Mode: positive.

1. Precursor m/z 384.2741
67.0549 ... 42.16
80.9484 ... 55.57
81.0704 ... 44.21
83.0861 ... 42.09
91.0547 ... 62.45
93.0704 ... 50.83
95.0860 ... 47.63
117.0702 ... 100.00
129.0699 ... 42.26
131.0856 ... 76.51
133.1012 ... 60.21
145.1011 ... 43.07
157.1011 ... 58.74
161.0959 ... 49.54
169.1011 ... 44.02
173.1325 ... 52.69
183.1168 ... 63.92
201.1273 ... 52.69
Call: Likely formula C21H34O5 ([M+NH4]+, ion C21H38NO5+). Eluted at 607 s.
Peak formulas, by exact mass: 201.1273 C14H17O+ | 183.1168 C14H15+ | 173.1325 C13H17+ | 169.1011 C13H13+ | 161.0959 C11H13O+ | 157.1011 C12H13+ | 145.1011 C11H13+ | 133.1012 C10H13+ | 131.0856 C10H11+ | 129.0699 C10H9+ | 117.0702 C9H9+ | 95.0860 C7H11+ | 93.0704 C7H9+ | 91.0547 C7H7+ | 83.0861 C6H11+ | 81.0704 C6H9+ | 67.0549 C5H7+

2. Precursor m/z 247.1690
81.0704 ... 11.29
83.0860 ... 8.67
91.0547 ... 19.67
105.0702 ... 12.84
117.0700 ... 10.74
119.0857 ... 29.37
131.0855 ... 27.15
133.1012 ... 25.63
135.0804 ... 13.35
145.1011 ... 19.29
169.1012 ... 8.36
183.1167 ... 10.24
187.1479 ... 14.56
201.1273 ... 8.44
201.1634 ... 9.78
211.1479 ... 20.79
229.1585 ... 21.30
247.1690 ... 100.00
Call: Composition C16H23O2+; not identified further. Eluted at 618 s.
Peak formulas, by exact mass: 247.1690 C16H23O2+ (precursor) | 229.1585 C16H21O+ loss of H2O | 211.1479 C16H19+ loss of 2 H2O | 201.1634 C15H21+ loss of CH2O2 | 201.1273 C14H17O+ loss of C2H6O | 187.1479 C14H19+ loss of C2H4O2 | 183.1167 C14H15+ loss of C2H8O2 | 169.1012 C13H13+ loss of C3H10O2 | 145.1011 C11H13+ | 135.0804 C9H11O+ | 133.1012 C10H13+ | 131.0855 C10H11+ | 119.0857 C9H11+ | 117.0700 C9H9+ | 105.0702 C8H9+ | 91.0547 C7H7+ | 83.0860 C6H11+ | 81.0704 C6H9+

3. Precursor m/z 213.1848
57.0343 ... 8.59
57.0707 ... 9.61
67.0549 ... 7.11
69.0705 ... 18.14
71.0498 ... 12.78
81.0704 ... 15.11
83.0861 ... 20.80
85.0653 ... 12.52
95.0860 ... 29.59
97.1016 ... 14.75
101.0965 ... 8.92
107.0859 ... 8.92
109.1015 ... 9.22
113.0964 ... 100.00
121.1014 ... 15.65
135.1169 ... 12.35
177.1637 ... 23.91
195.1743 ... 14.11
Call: Likely formula C13H24O2 ([M+H]+, ion C13H25O2+). Eluted at 641 s.
Peak formulas, by exact mass: 195.1743 C13H23O+ loss of H2O | 177.1637 C13H21+ loss of 2 H2O | 135.1169 C10H15+ loss of C3H10O2 | 113.0964 C7H13O+ | 109.1015 C8H13+ | 107.0859 C8H11+ | 101.0965 C6H13O+ | 97.1016 C7H13+ | 95.0860 C7H11+ | 85.0653 C5H9O+ | 83.0861 C6H11+ | 81.0704 C6H9+ | 71.0498 C4H7O+ | 69.0705 C5H9+ | 67.0549 C5H7+ | 57.0707 C4H9+ | 57.0343 C3H5O+

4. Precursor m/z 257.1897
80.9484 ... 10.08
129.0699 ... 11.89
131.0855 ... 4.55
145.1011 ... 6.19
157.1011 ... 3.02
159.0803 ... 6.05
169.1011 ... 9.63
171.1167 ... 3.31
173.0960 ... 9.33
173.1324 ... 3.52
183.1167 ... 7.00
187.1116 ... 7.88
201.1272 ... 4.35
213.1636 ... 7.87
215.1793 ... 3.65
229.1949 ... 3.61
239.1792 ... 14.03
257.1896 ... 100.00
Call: Composition C18H25O+; not identified further. Eluted at 657 s.
Peak formulas, by exact mass: 257.1896 C18H25O+ (precursor) | 239.1792 C18H23+ loss of H2O | 229.1949 C17H25+ loss of CO | 215.1793 C16H23+ loss of C2H2O | 213.1636 C16H21+ loss of C2H4O | 201.1272 C14H17O+ loss of C4H8 | 187.1116 C13H15O+ loss of C5H10 | 183.1167 C14H15+ loss of C4H10O | 173.1324 C13H17+ loss of C5H8O | 173.0960 C12H13O+ loss of C6H12 | 171.1167 C13H15+ loss of C5H10O | 169.1011 C13H13+ loss of C5H12O | 159.0803 C11H11O+ loss of C7H14 | 157.1011 C12H13+ | 145.1011 C11H13+ | 131.0855 C10H11+ | 129.0699 C10H9+

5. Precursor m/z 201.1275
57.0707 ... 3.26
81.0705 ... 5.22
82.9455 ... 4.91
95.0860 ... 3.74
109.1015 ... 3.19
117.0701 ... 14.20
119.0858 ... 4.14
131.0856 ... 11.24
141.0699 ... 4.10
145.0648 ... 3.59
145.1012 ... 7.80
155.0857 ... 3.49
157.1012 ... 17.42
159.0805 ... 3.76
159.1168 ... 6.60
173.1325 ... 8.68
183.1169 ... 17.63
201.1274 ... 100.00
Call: Composition C14H17O+; not identified further. Eluted at 614 s.
Peak formulas, by exact mass: 201.1274 C14H17O+ (precursor) | 183.1169 C14H15+ loss of H2O | 173.1325 C13H17+ loss of CO | 159.1168 C12H15+ loss of C2H2O | 159.0805 C11H11O+ loss of C3H6 | 157.1012 C12H13+ loss of C2H4O | 155.0857 C12H11+ loss of C2H6O | 145.1012 C11H13+ loss of C3H4O | 145.0648 C10H9O+ loss of C4H8 | 141.0699 C11H9+ loss of C3H8O | 131.0856 C10H11+ loss of C4H6O | 119.0858 C9H11+ loss of C5H6O | 117.0701 C9H9+ loss of C5H8O | 109.1015 C8H13+ loss of C6H4O | 95.0860 C7H11+ | 81.0705 C6H9+ | 57.0707 C4H9+

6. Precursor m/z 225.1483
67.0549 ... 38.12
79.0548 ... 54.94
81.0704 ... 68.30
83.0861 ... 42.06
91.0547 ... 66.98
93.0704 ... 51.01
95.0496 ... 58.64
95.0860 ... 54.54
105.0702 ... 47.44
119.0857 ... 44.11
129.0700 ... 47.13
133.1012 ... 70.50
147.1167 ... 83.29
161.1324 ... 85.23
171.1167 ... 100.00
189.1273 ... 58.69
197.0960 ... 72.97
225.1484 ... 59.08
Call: Likely formula C13H20O3 ([M+H]+, ion C13H21O3+). Eluted at 618 s.
Peak formulas, by exact mass: 225.1484 C13H21O3+ (precursor) | 189.1273 C13H17O+ loss of 2 H2O | 171.1167 C13H15+ loss of 3 H2O | 161.1324 C12H17+ loss of CH2O2 + H2O | 147.1167 C11H15+ loss of C2H6O3 | 133.1012 C10H13+ loss of C3H8O3 | 129.0700 C10H9+ loss of C3H12O3 | 119.0857 C9H11+ | 105.0702 C8H9+ | 95.0860 C7H11+ | 95.0496 C6H7O+ | 93.0704 C7H9+ | 91.0547 C7H7+ | 83.0861 C6H11+ | 81.0704 C6H9+ | 79.0548 C6H7+ | 67.0549 C5H7+

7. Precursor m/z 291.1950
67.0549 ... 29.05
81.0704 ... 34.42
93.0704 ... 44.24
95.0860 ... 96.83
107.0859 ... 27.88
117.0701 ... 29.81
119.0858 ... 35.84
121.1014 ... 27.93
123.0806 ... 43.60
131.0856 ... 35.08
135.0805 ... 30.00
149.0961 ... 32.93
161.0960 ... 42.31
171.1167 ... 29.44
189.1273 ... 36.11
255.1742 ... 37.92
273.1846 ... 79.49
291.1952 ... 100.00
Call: Composition C18H27O3+; not identified further. This ion alone may not settle the call. Eluted at 640 s.
Peak formulas, by exact mass: 291.1952 C18H27O3+ (precursor) | 255.1742 C18H23O+ loss of 2 H2O | 189.1273 C13H17O+ | 171.1167 C13H15+ | 161.0960 C11H13O+ | 149.0961 C10H13O+ | 135.0805 C9H11O+ | 131.0856 C10H11+ | 123.0806 C8H11O+ | 119.0858 C9H11+ | 117.0701 C9H9+ | 107.0859 C8H11+ | 95.0860 C7H11+ | 93.0704 C7H9+ | 81.0704 C6H9+ | 67.0549 C5H7+

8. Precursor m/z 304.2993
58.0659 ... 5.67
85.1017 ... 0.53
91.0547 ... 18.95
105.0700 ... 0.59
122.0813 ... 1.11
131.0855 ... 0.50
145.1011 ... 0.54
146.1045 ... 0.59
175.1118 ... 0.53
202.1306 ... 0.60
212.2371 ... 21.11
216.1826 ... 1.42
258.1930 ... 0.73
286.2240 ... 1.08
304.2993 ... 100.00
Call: Benzododecinium, CCCCCCCCCCCC[N+](C)(C)Cc1ccccc1 or a close isomer (C21H38N, [M]+). Class: Benzene and substituted derivatives. Eluted at 657 s.
Peak formulas, by exact mass: 304.2993 C21H38N+ (precursor) | 212.2371 C14H30N+ loss of C7H8 | 91.0547 C7H7+ | 58.0659 C3H8N+
Ranked candidates for C21H38N [M]+: Benzododecinium, CCCCCCCCCCCC[N+](C)(C)Cc1ccccc1 0.94 | not listed 0.06

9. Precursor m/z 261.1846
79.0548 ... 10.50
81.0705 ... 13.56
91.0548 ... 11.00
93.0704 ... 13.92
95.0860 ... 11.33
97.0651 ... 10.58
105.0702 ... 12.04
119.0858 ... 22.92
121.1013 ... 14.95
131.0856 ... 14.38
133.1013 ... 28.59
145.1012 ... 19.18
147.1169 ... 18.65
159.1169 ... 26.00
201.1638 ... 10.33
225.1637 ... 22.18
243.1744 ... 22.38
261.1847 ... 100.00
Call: Composition C17H25O2+; not identified further. Eluted at 614 s.
Peak formulas, by exact mass: 261.1847 C17H25O2+ (precursor) | 243.1744 C17H23O+ loss of H2O | 225.1637 C17H21+ loss of 2 H2O | 201.1638 C15H21+ loss of C2H4O2 | 159.1169 C12H15+ | 147.1169 C11H15+ | 145.1012 C11H13+ | 133.1013 C10H13+ | 131.0856 C10H11+ | 119.0858 C9H11+ | 105.0702 C8H9+ | 97.0651 C6H9O+ | 95.0860 C7H11+ | 93.0704 C7H9+ | 91.0548 C7H7+ | 81.0705 C6H9+ | 79.0548 C6H7+

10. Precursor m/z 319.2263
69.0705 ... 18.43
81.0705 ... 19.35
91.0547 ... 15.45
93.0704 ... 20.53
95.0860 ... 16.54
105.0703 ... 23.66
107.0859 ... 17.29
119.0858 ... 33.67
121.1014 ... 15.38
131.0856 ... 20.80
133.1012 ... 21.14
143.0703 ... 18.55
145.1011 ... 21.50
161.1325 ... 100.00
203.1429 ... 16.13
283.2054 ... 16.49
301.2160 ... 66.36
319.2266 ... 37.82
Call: Composition C20H31O3+; not identified further. Eluted at 643 s.
Peak formulas, by exact mass: 319.2266 C20H31O3+ (precursor) | 301.2160 C20H29O2+ loss of H2O | 203.1429 C14H19O+ | 161.1325 C12H17+ | 145.1011 C11H13+ | 143.0703 C7H11O3+ | 133.1012 C10H13+ | 131.0856 C10H11+ | 119.0858 C9H11+ | 107.0859 C8H11+ | 105.0703 C8H9+ | 95.0860 C7H11+ | 93.0704 C7H9+ | 91.0547 C7H7+ | 81.0705 C6H9+ | 69.0705 C5H9+

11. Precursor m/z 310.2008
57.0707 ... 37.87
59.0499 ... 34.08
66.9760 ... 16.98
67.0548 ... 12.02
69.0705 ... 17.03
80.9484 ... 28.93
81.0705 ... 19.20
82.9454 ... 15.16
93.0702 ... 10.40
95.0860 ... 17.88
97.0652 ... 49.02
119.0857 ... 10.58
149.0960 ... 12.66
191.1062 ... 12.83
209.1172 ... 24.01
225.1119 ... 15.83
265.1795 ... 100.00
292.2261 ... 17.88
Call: Composition C17H28NO4+; not identified further. Eluted at 654 s.
Peak formulas, by exact mass: 265.1795 C16H25O3+ loss of CH3NO | 225.1119 C12H17O4+ loss of C5H11N | 209.1172 C12H17O3+ | 191.1062 C12H15O2+ | 149.0960 C10H13O+ | 119.0857 C9H11+ | 97.0652 C6H9O+ | 95.0860 C7H11+ | 93.0702 C7H9+ | 81.0705 C6H9+ | 69.0705 C5H9+ | 67.0548 C5H7+ | 59.0499 C3H7O+ | 57.0707 C4H9+

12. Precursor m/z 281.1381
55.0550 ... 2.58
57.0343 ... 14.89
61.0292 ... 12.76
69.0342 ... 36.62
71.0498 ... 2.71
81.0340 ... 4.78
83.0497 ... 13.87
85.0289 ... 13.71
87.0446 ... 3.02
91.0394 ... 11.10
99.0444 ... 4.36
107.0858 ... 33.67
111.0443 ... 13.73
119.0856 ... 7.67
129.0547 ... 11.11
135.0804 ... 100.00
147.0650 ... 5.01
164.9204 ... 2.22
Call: Composition C15H21O5+; not identified further. Eluted at 631 s.
Peak formulas, by exact mass: 147.0650 C6H11O4+ | 135.0804 C9H11O+ | 129.0547 C6H9O3+ | 119.0856 C9H11+ | 111.0443 C6H7O2+ | 107.0858 C8H11+ | 99.0444 C5H7O2+ | 91.0394 C3H7O3+ | 85.0289 C4H5O2+ | 83.0497 C5H7O+ | 81.0340 C5H5O+ | 69.0342 C4H5O+ | 61.0292 C2H5O2+ | 57.0343 C3H5O+
Ranked candidates for C15H22O6 [M+H-H2O]+: Cc1ccc(C2OC(CO)C(O)C(C(O)CO)O2)cc1C 0.27 | Cc1ccc(C2OCC(O)C(C(O)C(O)CO)O2)cc1C 0.09 | Cc1ccc(C2OCC(O)C(C(O)C(O)CO)O2)c(C)c1 0.07 | not listed 0.57

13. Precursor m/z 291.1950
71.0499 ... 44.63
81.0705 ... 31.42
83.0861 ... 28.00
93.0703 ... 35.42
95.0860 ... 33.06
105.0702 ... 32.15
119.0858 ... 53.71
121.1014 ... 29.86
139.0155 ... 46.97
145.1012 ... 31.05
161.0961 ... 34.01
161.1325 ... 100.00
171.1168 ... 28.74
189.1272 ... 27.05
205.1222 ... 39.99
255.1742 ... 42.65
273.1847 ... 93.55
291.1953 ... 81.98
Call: Level 3: related to the [M+H-H2O]+ ion of Prostaglandin A1, CCCCCC(O)C=CC1C=CC(=O)C1CCCCCCC(=O)O, with -C2H4 (-28.0313 Da). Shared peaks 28, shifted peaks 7. Ion formula C18H27O3+. Treat the relationship as a lead only. Eluted at 607 s.
Peak formulas, by exact mass: 291.1953 C18H27O3+ (precursor) | 273.1847 C18H25O2+ loss of H2O | 255.1742 C18H23O+ loss of 2 H2O | 189.1272 C13H17O+ | 171.1168 C13H15+ | 161.1325 C12H17+ | 161.0961 C11H13O+ | 145.1012 C11H13+ | 119.0858 C9H11+ | 105.0702 C8H9+ | 95.0860 C7H11+ | 93.0703 C7H9+ | 83.0861 C6H11+ | 81.0705 C6H9+

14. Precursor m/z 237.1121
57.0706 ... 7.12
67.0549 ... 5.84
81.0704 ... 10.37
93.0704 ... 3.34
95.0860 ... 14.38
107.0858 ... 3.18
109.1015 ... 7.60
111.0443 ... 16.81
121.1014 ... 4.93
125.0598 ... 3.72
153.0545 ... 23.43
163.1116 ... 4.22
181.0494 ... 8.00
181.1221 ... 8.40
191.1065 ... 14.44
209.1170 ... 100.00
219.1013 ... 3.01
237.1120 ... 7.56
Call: Composition C13H17O4+; not identified further. Eluted at 604 s.
Peak formulas, by exact mass: 237.1120 C13H17O4+ (precursor) | 209.1170 C12H17O3+ loss of CO | 191.1065 C12H15O2+ loss of CH2O2 | 181.1221 C11H17O2+ loss of C2O2 | 181.0494 C9H9O4+ loss of C4H8 | 163.1116 C11H15O+ loss of C2H2O3 | 153.0545 C8H9O3+ loss of C5H8O | 111.0443 C6H7O2+ | 109.1015 C8H13+ | 95.0860 C7H11+ | 81.0704 C6H9+ | 67.0549 C5H7+ | 57.0706 C4H9+
Ranked candidates for C13H16O4 [M+H]+: CC1(C)CC(=O)C2=C(C1)OC1OC(=O)CC21C 0.07 | CC1(C)CC(=O)C2=C(C1)OC1(CCC(=O)O1)C2 0.06 | not listed 0.87

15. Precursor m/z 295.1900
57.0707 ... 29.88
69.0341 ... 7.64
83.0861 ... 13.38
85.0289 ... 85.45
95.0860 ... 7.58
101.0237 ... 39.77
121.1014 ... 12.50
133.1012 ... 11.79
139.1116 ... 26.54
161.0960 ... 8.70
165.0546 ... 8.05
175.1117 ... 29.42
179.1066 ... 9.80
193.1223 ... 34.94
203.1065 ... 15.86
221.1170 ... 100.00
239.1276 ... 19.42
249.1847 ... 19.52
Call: Likely formula C17H26O4 ([M+H]+, ion C17H27O4+). Eluted at 621 s.
Peak formulas, by exact mass: 249.1847 C16H25O2+ loss of CH2O2 | 239.1276 C13H19O4+ loss of C4H8 | 221.1170 C13H17O3+ loss of C4H10O | 193.1223 C12H17O2+ | 179.1066 C11H15O2+ | 175.1117 C12H15O+ | 165.0546 C9H9O3+ | 161.0960 C11H13O+ | 139.1116 C9H15O+ | 133.1012 C10H13+ | 101.0237 C4H5O3+ | 95.0860 C7H11+ | 85.0289 C4H5O2+ | 83.0861 C6H11+ | 69.0341 C4H5O+ | 57.0707 C4H9+

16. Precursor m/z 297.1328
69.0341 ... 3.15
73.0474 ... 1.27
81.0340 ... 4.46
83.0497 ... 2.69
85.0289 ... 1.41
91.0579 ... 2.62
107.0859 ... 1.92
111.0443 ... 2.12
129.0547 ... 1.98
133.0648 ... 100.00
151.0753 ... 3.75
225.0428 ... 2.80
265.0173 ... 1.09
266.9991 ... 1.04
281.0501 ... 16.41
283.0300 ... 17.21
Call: Likely formula C15H20O6 ([M+H]+, ion C15H21O6+). Eluted at 621 s.
Peak formulas, by exact mass: 133.0648 C9H9O+ | 81.0340 C5H5O+

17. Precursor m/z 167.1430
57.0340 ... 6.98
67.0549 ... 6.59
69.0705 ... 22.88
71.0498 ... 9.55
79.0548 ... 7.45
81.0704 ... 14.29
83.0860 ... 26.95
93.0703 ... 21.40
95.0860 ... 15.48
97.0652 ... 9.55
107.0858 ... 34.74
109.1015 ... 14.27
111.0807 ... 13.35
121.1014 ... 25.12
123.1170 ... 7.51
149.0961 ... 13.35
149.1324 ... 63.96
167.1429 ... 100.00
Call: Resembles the [M+H-2H2O]+ spectrum of 12-Hydroxy lauric acid (O=C(O)CCCCCCCCCCCO, m/z 181.1587); the precursor differs by -CH2. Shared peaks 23, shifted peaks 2. Ion formula C11H19O+. The link is tentative. Eluted at 624 s.
Peak formulas, by exact mass: 167.1429 C11H19O+ (precursor) | 149.1324 C11H17+ loss of H2O | 123.1170 C9H15+ loss of C2H4O | 111.0807 C7H11O+ loss of C4H8 | 109.1015 C8H13+ loss of C3H6O | 107.0858 C8H11+ loss of C3H8O | 97.0652 C6H9O+ loss of C5H10 | 95.0860 C7H11+ loss of C4H8O | 93.0703 C7H9+ loss of C4H10O | 83.0860 C6H11+ loss of C5H8O | 81.0704 C6H9+ loss of C5H10O | 79.0548 C6H7+ loss of C5H12O | 71.0498 C4H7O+ loss of C7H12 | 69.0705 C5H9+ loss of C6H10O | 67.0549 C5H7+ | 57.0340 C3H5O+

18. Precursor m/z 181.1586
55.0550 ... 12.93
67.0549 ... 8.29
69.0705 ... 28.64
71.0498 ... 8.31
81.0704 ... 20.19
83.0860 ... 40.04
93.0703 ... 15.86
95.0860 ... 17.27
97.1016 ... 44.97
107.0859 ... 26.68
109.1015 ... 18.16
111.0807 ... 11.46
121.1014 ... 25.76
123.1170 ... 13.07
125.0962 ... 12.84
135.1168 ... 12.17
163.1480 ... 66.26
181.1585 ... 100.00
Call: Composition C12H21O+; not identified further. Eluted at 653 s.
Peak formulas, by exact mass: 181.1585 C12H21O+ (precursor) | 163.1480 C12H19+ loss of H2O | 135.1168 C10H15+ loss of C2H6O | 125.0962 C8H13O+ loss of C4H8 | 123.1170 C9H15+ loss of C3H6O | 111.0807 C7H11O+ loss of C5H10 | 109.1015 C8H13+ loss of C4H8O | 107.0859 C8H11+ loss of C4H10O | 97.1016 C7H13+ loss of C5H8O | 95.0860 C7H11+ loss of C5H10O | 93.0703 C7H9+ loss of C5H12O | 83.0860 C6H11+ loss of C6H10O | 81.0704 C6H9+ | 71.0498 C4H7O+ | 69.0705 C5H9+ | 67.0549 C5H7+ | 55.0550 C4H7+

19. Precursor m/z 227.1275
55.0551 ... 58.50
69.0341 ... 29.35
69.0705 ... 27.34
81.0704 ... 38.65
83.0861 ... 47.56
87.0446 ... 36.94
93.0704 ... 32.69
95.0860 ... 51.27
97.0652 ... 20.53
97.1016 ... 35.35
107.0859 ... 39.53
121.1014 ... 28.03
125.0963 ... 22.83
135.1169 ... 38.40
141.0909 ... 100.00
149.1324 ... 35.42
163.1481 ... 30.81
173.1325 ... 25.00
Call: Composition C12H19O4+; not identified further. Possibly formed in the source. Eluted at 614 s.
Peak formulas, by exact mass: 149.1324 C11H17+ loss of CH2O4 | 141.0909 C8H13O2+ loss of C4H6O2 | 135.1169 C10H15+ loss of C2H4O4 | 125.0963 C8H13O+ | 107.0859 C8H11+ | 97.1016 C7H13+ | 97.0652 C6H9O+ | 95.0860 C7H11+ | 93.0704 C7H9+ | 87.0446 C4H7O2+ | 83.0861 C6H11+ | 81.0704 C6H9+ | 69.0705 C5H9+ | 69.0341 C4H5O+ | 55.0551 C4H7+

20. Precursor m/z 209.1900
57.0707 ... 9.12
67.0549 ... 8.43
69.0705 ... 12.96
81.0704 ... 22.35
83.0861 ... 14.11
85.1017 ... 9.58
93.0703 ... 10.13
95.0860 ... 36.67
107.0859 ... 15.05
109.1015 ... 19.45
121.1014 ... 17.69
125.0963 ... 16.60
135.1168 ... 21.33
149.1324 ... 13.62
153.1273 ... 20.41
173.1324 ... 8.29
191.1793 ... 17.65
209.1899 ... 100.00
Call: Composition C14H25O+; not identified further. Eluted at 651 s.
Peak formulas, by exact mass: 209.1899 C14H25O+ (precursor) | 191.1793 C14H23+ loss of H2O | 153.1273 C10H17O+ loss of C4H8 | 149.1324 C11H17+ loss of C3H8O | 135.1168 C10H15+ loss of C4H10O | 125.0963 C8H13O+ loss of C6H12 | 109.1015 C8H13+ | 107.0859 C8H11+ | 95.0860 C7H11+ | 93.0703 C7H9+ | 85.1017 C6H13+ | 83.0861 C6H11+ | 81.0704 C6H9+ | 69.0705 C5H9+ | 67.0549 C5H7+ | 57.0707 C4H9+

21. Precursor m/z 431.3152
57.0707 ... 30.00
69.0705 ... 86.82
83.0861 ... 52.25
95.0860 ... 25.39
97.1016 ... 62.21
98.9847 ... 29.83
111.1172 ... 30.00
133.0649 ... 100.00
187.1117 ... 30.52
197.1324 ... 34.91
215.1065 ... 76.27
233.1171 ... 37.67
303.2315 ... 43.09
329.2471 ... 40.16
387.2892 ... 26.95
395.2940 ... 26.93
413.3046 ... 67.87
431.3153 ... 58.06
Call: Composition C27H43O4+; not identified further. Eluted at 653 s.
Peak formulas, by exact mass: 431.3153 C27H43O4+ (precursor) | 387.2892 C25H39O3+ loss of C2H4O | 233.1171 C14H17O3+ | 215.1065 C14H15O2+ | 197.1324 C15H17+ | 187.1117 C13H15O+ | 133.0649 C9H9O+ | 111.1172 C8H15+ | 97.1016 C7H13+ | 95.0860 C7H11+ | 83.0861 C6H11+ | 69.0705 C5H9+ | 57.0707 C4H9+

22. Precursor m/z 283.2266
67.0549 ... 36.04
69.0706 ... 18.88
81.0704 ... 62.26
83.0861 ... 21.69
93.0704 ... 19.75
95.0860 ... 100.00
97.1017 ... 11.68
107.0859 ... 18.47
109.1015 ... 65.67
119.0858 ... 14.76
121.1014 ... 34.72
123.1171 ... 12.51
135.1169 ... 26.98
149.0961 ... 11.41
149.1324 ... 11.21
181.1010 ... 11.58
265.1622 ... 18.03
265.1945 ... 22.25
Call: Composition C17H31O3+; not identified further. Eluted at 650 s.
Peak formulas, by exact mass: 149.1324 C11H17+ | 149.0961 C10H13O+ | 135.1169 C10H15+ | 123.1171 C9H15+ | 119.0858 C9H11+ | 109.1015 C8H13+ | 107.0859 C8H11+ | 97.1017 C7H13+ | 95.0860 C7H11+ | 93.0704 C7H9+ | 83.0861 C6H11+ | 81.0704 C6H9+ | 69.0706 C5H9+ | 67.0549 C5H7+

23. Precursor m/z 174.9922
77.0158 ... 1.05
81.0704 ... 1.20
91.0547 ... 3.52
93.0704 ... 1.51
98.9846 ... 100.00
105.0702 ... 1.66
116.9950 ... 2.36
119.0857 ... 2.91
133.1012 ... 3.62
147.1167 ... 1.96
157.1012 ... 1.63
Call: No confident match or formula. Eluted at 630 s.

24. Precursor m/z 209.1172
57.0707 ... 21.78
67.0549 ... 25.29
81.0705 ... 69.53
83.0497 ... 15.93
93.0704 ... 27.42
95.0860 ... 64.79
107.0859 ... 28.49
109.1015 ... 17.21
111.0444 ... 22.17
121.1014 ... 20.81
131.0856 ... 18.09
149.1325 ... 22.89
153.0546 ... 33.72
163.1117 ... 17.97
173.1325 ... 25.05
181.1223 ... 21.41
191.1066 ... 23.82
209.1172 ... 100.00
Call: Composition C12H17O3+; not identified further. Eluted at 608 s.
Peak formulas, by exact mass: 209.1172 C12H17O3+ (precursor) | 191.1066 C12H15O2+ loss of H2O | 181.1223 C11H17O2+ loss of CO | 163.1117 C11H15O+ loss of CH2O2 | 153.0546 C8H9O3+ loss of C4H8 | 131.0856 C10H11+ loss of C2H6O3 | 111.0444 C6H7O2+ loss of C6H10O | 109.1015 C8H13+ | 107.0859 C8H11+ | 95.0860 C7H11+ | 93.0704 C7H9+ | 83.0497 C5H7O+ | 81.0705 C6H9+ | 67.0549 C5H7+ | 57.0707 C4H9+

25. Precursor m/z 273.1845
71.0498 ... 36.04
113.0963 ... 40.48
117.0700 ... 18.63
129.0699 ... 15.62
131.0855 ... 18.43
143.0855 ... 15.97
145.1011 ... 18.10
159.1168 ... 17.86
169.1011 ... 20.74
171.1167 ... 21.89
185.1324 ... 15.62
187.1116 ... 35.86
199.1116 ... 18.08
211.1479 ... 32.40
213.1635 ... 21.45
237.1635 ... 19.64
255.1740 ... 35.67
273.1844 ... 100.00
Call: Composition C18H25O2+; not identified further. Eluted at 623 s.
Peak formulas, by exact mass: 273.1844 C18H25O2+ (precursor) | 255.1740 C18H23O+ loss of H2O | 237.1635 C18H21+ loss of 2 H2O | 213.1635 C16H21+ loss of C2H4O2 | 211.1479 C16H19+ loss of C2H6O2 | 199.1116 C14H15O+ loss of C4H10O | 187.1116 C13H15O+ loss of C5H10O | 185.1324 C14H17+ loss of C4H8O2 | 171.1167 C13H15+ | 169.1011 C13H13+ | 159.1168 C12H15+ | 145.1011 C11H13+ | 143.0855 C11H11+ | 131.0855 C10H11+ | 129.0699 C10H9+ | 117.0700 C9H9+ | 113.0963 C7H13O+ | 71.0498 C4H7O+

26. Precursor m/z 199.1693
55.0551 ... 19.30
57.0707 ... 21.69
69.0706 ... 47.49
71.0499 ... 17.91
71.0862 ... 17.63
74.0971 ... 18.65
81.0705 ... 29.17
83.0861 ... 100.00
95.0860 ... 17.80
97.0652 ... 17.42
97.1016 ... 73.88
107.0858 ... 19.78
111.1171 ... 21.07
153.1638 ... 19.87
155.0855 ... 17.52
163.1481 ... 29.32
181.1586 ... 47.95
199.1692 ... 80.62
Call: Composition C12H23O2+; not identified further. Eluted at 633 s.
Peak formulas, by exact mass: 199.1692 C12H23O2+ (precursor) | 181.1586 C12H21O+ loss of H2O | 163.1481 C12H19+ loss of 2 H2O | 153.1638 C11H21+ loss of CH2O2 | 111.1171 C8H15+ loss of C4H8O2 | 107.0858 C8H11+ loss of C4H12O2 | 97.1016 C7H13+ | 97.0652 C6H9O+ | 95.0860 C7H11+ | 83.0861 C6H11+ | 81.0705 C6H9+ | 71.0862 C5H11+ | 71.0499 C4H7O+ | 69.0706 C5H9+ | 57.0707 C4H9+ | 55.0551 C4H7+
Ranked candidates: 5-Dodecanolide, CCCCCCCC1CCCC(=O)O1 as [M+H]+ 0.30 | 3-hydroxylauric acid, CCCCCCCCCC(O)CC(=O)O as [M+H-H2O]+ 0.03 | not listed 0.67

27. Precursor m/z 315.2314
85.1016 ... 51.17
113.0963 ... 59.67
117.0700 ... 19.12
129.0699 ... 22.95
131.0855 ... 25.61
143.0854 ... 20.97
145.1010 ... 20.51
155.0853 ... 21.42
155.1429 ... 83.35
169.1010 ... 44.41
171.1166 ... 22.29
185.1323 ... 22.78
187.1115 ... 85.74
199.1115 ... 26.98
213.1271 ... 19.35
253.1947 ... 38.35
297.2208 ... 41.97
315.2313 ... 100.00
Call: Composition C21H31O2+; not identified further. Eluted at 630 s.
Peak formulas, by exact mass: 315.2313 C21H31O2+ (precursor) | 213.1271 C15H17O+ | 199.1115 C14H15O+ | 187.1115 C13H15O+ | 185.1323 C14H17+ | 171.1166 C13H15+ | 169.1010 C13H13+ | 155.1429 C10H19O+ | 155.0853 C12H11+ | 145.1010 C11H13+ | 143.0854 C11H11+ | 131.0855 C10H11+ | 129.0699 C10H9+ | 117.0700 C9H9+ | 113.0963 C7H13O+ | 85.1016 C6H13+

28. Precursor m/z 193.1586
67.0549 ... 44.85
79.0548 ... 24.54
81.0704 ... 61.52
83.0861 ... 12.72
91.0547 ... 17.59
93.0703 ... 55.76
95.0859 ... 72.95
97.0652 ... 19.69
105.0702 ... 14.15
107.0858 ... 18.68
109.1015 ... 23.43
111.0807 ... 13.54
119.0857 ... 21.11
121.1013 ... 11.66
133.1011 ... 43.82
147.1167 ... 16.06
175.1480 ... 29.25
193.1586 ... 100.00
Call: Composition C13H21O+; not identified further. Eluted at 657 s.
Peak formulas, by exact mass: 193.1586 C13H21O+ (precursor) | 175.1480 C13H19+ loss of H2O | 147.1167 C11H15+ loss of C2H6O | 133.1011 C10H13+ loss of C3H8O | 119.0857 C9H11+ loss of C4H10O | 111.0807 C7H11O+ loss of C6H10 | 109.1015 C8H13+ loss of C5H8O | 107.0858 C8H11+ loss of C5H10O | 105.0702 C8H9+ loss of C5H12O | 97.0652 C6H9O+ loss of C7H12 | 95.0859 C7H11+ loss of C6H10O | 93.0703 C7H9+ | 91.0547 C7H7+ | 83.0861 C6H11+ | 81.0704 C6H9+ | 79.0548 C6H7+ | 67.0549 C5H7+

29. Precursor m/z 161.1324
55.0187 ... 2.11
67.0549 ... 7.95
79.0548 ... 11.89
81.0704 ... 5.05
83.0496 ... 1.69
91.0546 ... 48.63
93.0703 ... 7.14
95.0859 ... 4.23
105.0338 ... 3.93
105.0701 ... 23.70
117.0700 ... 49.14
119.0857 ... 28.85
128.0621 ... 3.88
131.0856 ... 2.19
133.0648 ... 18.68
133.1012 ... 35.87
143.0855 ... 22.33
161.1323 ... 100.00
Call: Composition C12H17+; not identified further. Eluted at 634 s.
Peak formulas, by exact mass: 161.1323 C12H17+ (precursor) | 133.1012 C10H13+ loss of C2H4 | 131.0856 C10H11+ loss of C2H6 | 119.0857 C9H11+ loss of C3H6 | 117.0700 C9H9+ loss of C3H8 | 105.0701 C8H9+ loss of C4H8 | 95.0859 C7H11+ loss of C5H6 | 93.0703 C7H9+ loss of C5H8 | 91.0546 C7H7+ loss of C5H10 | 81.0704 C6H9+ loss of C6H8 | 79.0548 C6H7+ loss of C6H10 | 67.0549 C5H7+ loss of C7H10

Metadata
Study organism: Bathymodiolus antarcticus|1684310
Mass spectrometer: Q Exactive
Preparation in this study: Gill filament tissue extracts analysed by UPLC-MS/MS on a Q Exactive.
Material: gill filament
Title: MetaboLights MTBLS746 - GNPS Spatial metabolomics of in situ, host-microbe interactions (UPLC-MS/MS assay)
